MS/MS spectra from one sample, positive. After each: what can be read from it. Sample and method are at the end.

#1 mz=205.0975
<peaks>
(81.0700, 11) (C6H9+ (loss of C5H4N2O2))
(95.0856, 17) (C7H11+ (loss of C4H2N2O2))
(105.0700, 9) (C8H9+ (loss of C3H4N2O2))
(123.0806, 75) (C8H11O+ (loss of C3H2N2O))
(141.0914, 13)
(151.0755, 43) (C9H11O2+ (loss of C2H2N2))
(169.0860, 23)
(187.0968, 14)
(190.0740, 23) (C10H10N2O2+•)
(205.0974, 100) (precursor)
</peaks>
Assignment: Composition C11H13N2O2+; not identified further. Retention 109 s.

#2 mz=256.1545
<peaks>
(70.0654, 45) (C4H8N+ (loss of C9H14O4))
(89.0597, 14) (C4H9O2+ (loss of C9H13NO2))
(133.0862, 9) (C6H13O3+ (loss of C7H9NO))
(167.0859, 22) (C13H11+ (loss of H11NO4))
(183.0997, 9)
(210.1491, 8) (C12H20NO2+ (loss of CH2O2))
(211.1080, 11)
(238.1438, 100) (C13H20NO3+ (loss of H2O))
(239.1476, 21)
(256.1542, 20) (precursor)
</peaks>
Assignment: Likely formula C13H21NO4 ([M+H]+, ion C13H22NO4+). Retention 108 s.

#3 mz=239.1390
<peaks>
(76.0759, 9) (C3H10NO+ (loss of C9H9NO2))
(89.0598, 28)
(133.0863, 13)
(134.0604, 12) (C8H8NO+ (loss of C4H11NO2))
(134.0968, 23) (C9H12N+ (loss of C3H7NO3))
(140.0710, 13) (C7H10NO2+ (loss of C5H9NO))
(152.0708, 100) (C8H10NO2+ (loss of C4H9NO))
(163.0754, 10) (C10H11O2+ (loss of C2H8N2O))
(197.1290, 11) (C10H17N2O2+ (loss of C2H2O))
(239.1389, 85) (precursor)
</peaks>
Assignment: Composition C12H19N2O3+; not identified further. Retention 106 s.
Candidates for C12H18N2O3 [M+H]+, with the chance of each: CC(=O)NC(CCCCn1cccc1)C(=O)O (in silico), p=13%; CCCC(=O)NCc1c(O)c(=O)cc(C)n1C, p=5%; other, p=82%

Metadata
Organism: Homo sapiens
Mass spectrometer: Q Exactive
Study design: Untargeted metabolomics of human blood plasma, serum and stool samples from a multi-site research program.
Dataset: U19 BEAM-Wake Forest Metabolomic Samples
